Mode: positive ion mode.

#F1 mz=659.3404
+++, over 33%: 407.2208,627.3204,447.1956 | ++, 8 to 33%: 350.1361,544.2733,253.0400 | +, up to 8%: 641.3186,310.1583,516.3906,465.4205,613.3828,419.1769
No confident match or formula. Observed at 2.6 min.

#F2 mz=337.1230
+++, over 33%: 337.1227 [C24H17O2+ precursor],91.0545 [C7H7+],231.0803 [C17H11O+ loss of C7H6O] | ++, 8 to 33%: 259.0751 [C18H11O2+ loss of C6H6],105.0337 [C7H5O+] | +, up to 8%: 309.1281 [C23H17O+ loss of CO],291.1176,319.1099
Ion formula probably C24H17O2+. Observed at 5.2 min.

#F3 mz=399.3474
+++, over 33%: 111.0441 [C6H7O2+],129.0547 [C6H9O3+],199.0728,101.0597 [C5H9O2+] | ++, 8 to 33%: 299.1615,147.0652 [C6H11O4+],128.9536,98.9846,259.1281,156.1377 | +, up to 8%: 255.1973,101.0961 [C6H13O+],203.0170,244.0161,166.1002,145.0121,186.1432,147.8243
Likely formula C24H46O4 ([M+H]+, ion C24H47O4+). Class: Fatty Acyls. Observed at 4.3 min.
Possible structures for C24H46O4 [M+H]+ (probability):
bis(7-methyloctyl) hexanedioate, CC(C)CCCCCCOC(=O)CCCCC(=O)OCCCCCCC(C)C: 0.13
bis(3,5,5-trimethylhexyl) hexanedioate, CC(CCOC(=O)CCCCC(=O)OCCC(C)CC(C)(C)C)CC(C)(C)C: 0.05
dinonyl hexanedioate, CCCCCCCCCOC(=O)CCCCC(=O)OCCCCCCCCC: 0.04
something else: 0.78

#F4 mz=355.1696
+++, over 33%: 161.0960 [C11H13O+ loss of C14H10O],355.1677 [C25H23O2+ precursor] | ++, 8 to 33%: 217.1010 [C17H13+ loss of C8H10O2],215.0853 [C17H11+ loss of C8H12O2],105.0336 [C7H5O+],285.0092,193.0645 [C14H9O+ loss of C11H14O],337.1583 [C25H21O+ loss of H2O] | +, up to 8%: 103.0754 [C5H11O2+],104.0789,128.9536,199.0726,332.9164,159.0807,286.0074,184.8894
The ion is best explained as C25H23O2+. Observed at 4.8 min.

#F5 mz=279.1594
+++, over 33%: 279.1569 [C16H23O4+ precursor],149.0231 [C8H5O3+ loss of C8H18O],161.0962 [C11H13O+ loss of C5H10O3],117.0696 [C9H9+ loss of C7H14O4] | ++, 8 to 33%: 261.2208,105.0340 [C7H5O+ loss of C9H18O3],243.2109,233.0978,109.1008 [C8H13+ loss of C8H10O4],95.0861 [C7H11+ loss of C9H12O4],91.0545 [C7H7+ loss of C9H16O4],261.0915,121.1010 [C9H13+ loss of C7H10O4],123.1169 [C9H15+ loss of C7H8O4],147.0811 [C10H11O+ loss of C6H12O3],147.1166 [C11H15+ loss of C5H8O4],261.1424,174.9987
Composition C16H23O4+; not identified further. Class: Benzene and substituted derivatives. Observed at 4.9 min.

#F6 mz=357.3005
+++, over 33%: 115.0390 [C5H7O3+] | ++, 8 to 33%: 128.9537,287.0072 | +, up to 8%: 159.9090,144.9270,335.7508,234.9165,116.8979,314.0887,163.0055,217.2333
Likely formula C21H40O4 ([M+H]+, ion C21H41O4+). Class: Fatty Acyls. Observed at 2.3 min.

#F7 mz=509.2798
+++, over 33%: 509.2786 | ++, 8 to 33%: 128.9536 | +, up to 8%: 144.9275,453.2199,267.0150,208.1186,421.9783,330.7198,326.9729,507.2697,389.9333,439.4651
No confident match or formula. Observed at 3.3 min.

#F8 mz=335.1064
+++, over 33%: 217.0639 [C8H13N2O3S+ loss of C8H6O] | ++, 8 to 33%: 220.0424 [C11H10NO2S+ loss of C5H9NO2],160.0426 [C6H10NO2S+ loss of C10H9NO2],317.0952 [C16H17N2O3S+ loss of H2O],176.0705 [C10H10NO2+ loss of C6H9NO2S],222.0431 | +, up to 8%: 91.0544 [C7H7+],204.0332,116.0708 [C5H10NO2+],189.0692,164.9210,164.0298,203.0805,216.1304,289.1004 [C15H17N2O2S+ loss of CH2O2],210.0490,114.0373 [C5H8NS+]
C16H18N2O4S, [M+H]+: Penicillin G or an isomer (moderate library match). CC1(C)SC2C(NC(=O)Cc3ccccc3)C(=O)N2C1C(=O)O. (Organic acids and derivatives > Carboxylic acids and derivatives). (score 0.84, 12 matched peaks). Observed at 3.7 min.

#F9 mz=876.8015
+++, over 33%: 577.5187 [C37H69O4+],603.5347 [C39H71O4+] | ++, 8 to 33%: 265.2523 [C18H33O+],95.0857 [C7H11+],109.1013 [C8H13+],97.1015 [C7H13+] | +, up to 8%: 135.1170 [C10H15+],121.1014 [C9H13+],123.1167 [C9H15+],605.5452,247.2403,239.2372,575.5081,313.2691,339.2883,149.1325,111.1166,165.1635
Lipid: TG 52:2 (C55H102O6, [M+NH4]+). Sum composition; the individual chains are not resolved. Observed at 3.0 min.

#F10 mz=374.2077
+++, over 33%: 304.1288 [C15H18N3O4+ loss of C5H10],286.1184 [C15H16N3O3+ loss of C5H12O] | ++, 8 to 33%: 357.0493,168.0766 [C7H10N3O2+],374.2085 [C20H28N3O4+ precursor],274.1185 [C14H16N3O3+ loss of C6H12O] | +, up to 8%: 356.1973,238.1540,128.9538
Formula only (level 4): C20H27N3O4, [M+H]+. Observed at 4.7 min.

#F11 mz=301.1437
+++, over 33%: 133.0647 [C9H9O+ loss of C9H12O3],240.2316,115.0541 [C9H7+ loss of C9H14O4],219.0801 [C16H11O+ loss of C2H10O3],111.0805 [C7H11O+ loss of C11H10O3],255.1377 [C17H19O2+ loss of CH2O2],209.1317 [C16H17+ loss of C2H4O4] | ++, 8 to 33%: 117.0699 [C9H9+ loss of C9H12O4],161.0597 [C10H9O2+ loss of C8H12O2],237.1276 [C17H17O+ loss of CH2O2 + H2O],91.0541 [C7H7+],199.0751 [C13H11O2+ loss of C5H10O2],155.0855 [C12H11+ loss of C6H10O4],179.0698 [C10H11O3+ loss of C8H10O],257.0618,139.0755 [C8H11O2+ loss of C10H10O2],181.0650 [C13H9O+ loss of C5H12O3],283.0777
Composition C18H21O4+; not identified further. Observed at 6.3 min.

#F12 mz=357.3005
+++, over 33%: 115.0391 [C5H7O3+] | ++, 8 to 33%: 287.0073,128.9537 | +, up to 8%: 307.8061,175.1043,271.8111,92.1142
Likely formula C21H40O4 ([M+H]+, ion C21H41O4+). Class: Fatty Acyls. Observed at 1.2 min.

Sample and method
Species: Homo sapiens
Mass spectrometer: LTQ Orbitrap Velos
Material: cultured lung cells, lipid extract
Treatment: mock infection
Strain: Calu-3
Extract: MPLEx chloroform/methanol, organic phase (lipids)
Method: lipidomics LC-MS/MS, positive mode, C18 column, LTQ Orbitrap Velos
Time: 0 h
Project: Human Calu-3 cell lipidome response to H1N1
Tags: omics, lipidomics, H7N9
MassIVE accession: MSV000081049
